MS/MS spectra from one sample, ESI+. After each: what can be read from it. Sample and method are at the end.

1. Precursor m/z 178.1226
# Major (above 25% of base peak)
178.123 [precursor], 119.049 [C8H7O+ (loss of C3H9N)]
# Minor (below 25%)
58.066 [C3H8N+ (loss of C8H8O)], 91.054 [C7H7+ (loss of C4H9NO)], 133.065 [C9H9O+ (loss of C2H7N)], 121.065 [C8H9O+ (loss of C3H7N)], 128.950, 120.053, 146.962, 172.952, 90.948
What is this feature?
The ion is C11H16NO+. Confidence 1.00. Retention time: 269 s.
Possible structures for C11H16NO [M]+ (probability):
- (3-formylphenyl)methyl-trimethylazanium, C[N+](C)(C)Cc1cccc(C=O)c1, p=0.34
- (2-formylphenyl)methyl-trimethylazanium, C[N+](C)(C)Cc1ccccc1C=O, p=0.27
- trimethyl(phenacyl)azanium, C[N+](C)(C)CC(=O)c1ccccc1, p=0.16
- (4-formylphenyl)methyl-trimethylazanium, C[N+](C)(C)Cc1ccc(C=O)cc1, p=0.04
- none of these, p=0.19

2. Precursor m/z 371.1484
# Major (above 25% of base peak)
131.049 [C9H7O+], 181.050 [C9H9O4+ (loss of C12H14O2)], 371.147 [precursor]
# Minor (below 25%)
103.054 [C8H7+], 149.023 [C8H5O3+], 167.034 [C8H7O4+], 132.053, 153.055
Annotation?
Ion formula probably C21H23O6+. Confidence 0.56. Retention time: 270 s.

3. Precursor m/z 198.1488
# Major (above 25% of base peak)
198.149 [precursor], 86.060 [C4H8NO+ (loss of C7H12O)]
# Minor (below 25%)
98.060 [C5H8NO+ (loss of C6H12O)], 95.086 [C7H11+ (loss of C4H9NO2)], 125.002, 158.003, 126.955, 100.076 [C5H10NO+ (loss of C6H10O)], 106.992, 144.966, 74.097 [C4H12N+ (loss of C7H8O2)], 174.986, 97.065 [C6H9O+ (loss of C5H11NO)], 180.138, 176.014, 69.034
What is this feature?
The ion is C11H20NO2+. Confidence 0.99. Retention time: 271 s.

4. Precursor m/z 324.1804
# Major (above 25% of base peak)
171.117 [C13H15+ (loss of C4H11NO5)], 183.117 [C14H15+ (loss of C3H11NO5)]
# Minor (below 25%)
229.122 [C15H17O2+ (loss of C2H9NO3)], 143.086 [C11H11+ (loss of C6H15NO5)], 155.085 [C12H11+ (loss of C5H15NO5)], 211.112 [C15H15O+ (loss of C2H11NO4)], 168.093 [C13H12+•], 181.101 [C14H13+ (loss of C3H13NO5)], 217.122 [C14H17O2+ (loss of C3H9NO3)], 173.133 [C13H17+ (loss of C4H9NO5)], 131.085 [C10H11+ (loss of C7H15NO5)], 129.070 [C10H9+ (loss of C7H17NO5)], 199.112 [C14H15O+ (loss of C3H11NO4)], 201.127 [C14H17O+ (loss of C3H9NO4)], 81.070 [C6H9+], 141.070 [C11H9+ (loss of C6H17NO5)], 157.101 [C12H13+ (loss of C5H13NO5)], 105.070 [C8H9+], 172.120, 145.101 [C11H13+ (loss of C6H13NO5)], 184.120, 193.101 [C15H13+ (loss of C2H13NO5)]
What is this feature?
[M+NH4]+, C17H22O5, C=C1C(=O)OC2C=C(COC(C)=O)CCC=C(CO)CCC12, Perymeniolide [level 2] No standard was run, so an isomer is possible. Class: Lipids and lipid-like molecules > Prenol lipids. Retention time: 271 s.

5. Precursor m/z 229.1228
# Major (above 25% of base peak)
183.117 [C14H15+ (loss of CH2O2)], 229.122 [precursor], 95.086 [C7H11+ (loss of C8H6O2)]
# Minor (below 25%)
211.112 [C15H15O+ (loss of H2O)], 81.070 [C6H9+ (loss of C9H8O2)], 168.093 [C13H12+•], 151.148, 143.085 [C11H11+ (loss of C4H6O2)], 155.086 [C12H11+ (loss of C3H6O2)], 157.102 [C12H13+ (loss of C3H4O2)], 109.101 [C8H13+ (loss of C7H4O2)], 201.127 [C14H17O+ (loss of CO)], 184.120, 169.158, 185.132 [C14H17+ (loss of CO2)], 83.086 [C6H11+ (loss of C9H6O2)], 129.070 [C10H9+ (loss of C5H8O2)], 67.055 [C5H7+ (loss of C10H10O2)], 69.070 [C5H9+ (loss of C10H8O2)], 188.024, 105.070, 142.078
Best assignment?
The ion is C15H17O2+. Confidence 1.00. May be an in-source fragment of scan 4. Retention time: 273 s.

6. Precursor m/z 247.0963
# Major (above 25% of base peak)
247.096 [precursor], 175.039 [C10H7O3+ (loss of C4H8O)]
# Minor (below 25%)
183.117, 124.087, 229.086 [C14H13O3+ (loss of H2O)], 229.122, 211.112, 171.117, 187.076 [C12H11O2+ (loss of C2H4O2)], 155.086 [C12H11+ (loss of C2H4O4)], 201.127, 223.024, 145.065 [C10H9O+ (loss of C4H6O3)], 201.055 [C12H9O3+ (loss of C2H6O)], 189.055 [C11H9O3+ (loss of C3H6O)], 157.102 [C12H13+ (loss of C2H2O4)], 161.096 [C11H13O+ (loss of C3H2O3)], 173.133, 173.060 [C11H9O2+ (loss of C3H6O2)], 232.074 [C13H12O4+•], 187.040 [C11H7O3+ (loss of C3H8O)], 143.085 [C11H11+ (loss of C3H4O4)]
Best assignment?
Likely formula C14H14O4 ([M+H]+, ion C14H15O4+). Class: Coumarins and derivatives. Confidence 0.93. Retention time: 274 s.

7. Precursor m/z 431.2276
# Major (above 25% of base peak)
139.039 [C7H7O3+]
# Minor (below 25%)
85.029 [C4H5O2+], 69.034 [C4H5O+], 97.028 [C5H5O2+], 251.164 [C15H23O3+ (loss of C6H12O6)], 127.039 [C6H7O3+], 269.174 [C15H25O4+ (loss of C6H10O5)], 281.174 [C16H25O4+ (loss of C5H10O5)], 140.042, 145.050, 99.044, 205.050
Annotation?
Likely formula C21H34O9 ([M+H]+, ion C21H35O9+). Confidence 0.98. Retention time: 276 s.

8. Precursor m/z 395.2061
# Major (above 25% of base peak)
103.039 [C4H7O3+], 169.050 [C8H9O4+], 205.050 [C11H9O4+ (loss of C10H22O3)], 193.050 [C10H9O4+], 177.055 [C10H9O3+], 247.060, 359.186 [C21H27O5+ (loss of 2 H2O)], 335.185 [C19H27O5+ (loss of C2H4O2)], 395.205 [precursor], 305.174 [C18H25O4+ (loss of C3H6O3)], 331.190 [C20H27O4+ (loss of CH2O2 + H2O)]
# Minor (below 25%)
281.174 [C16H25O4+ (loss of C5H6O3)], 163.039 [C9H7O3+], 265.070 [C13H13O6+ (loss of C8H18O)], 377.196 [C21H29O6+ (loss of H2O)], 317.175 [C19H25O4+ (loss of C2H6O3)], 219.065 [C12H11O4+ (loss of C9H20O3)], 73.029 [C3H5O2+], 57.034 [C3H5O+], 85.028 [C4H5O2+], 347.185 [C20H27O5+ (loss of CH4O2)], 193.086 [C11H13O3+]
Identity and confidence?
Ion formula probably C21H31O7+. Confidence 0.88. Retention time: 276 s.

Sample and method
Mass spectrometer: Q-Exactive plus
Run type: standard
Method: MS1 resolution 17K, TOP8
Dose: concentration level 1
Material: NIH standard mixture
Title: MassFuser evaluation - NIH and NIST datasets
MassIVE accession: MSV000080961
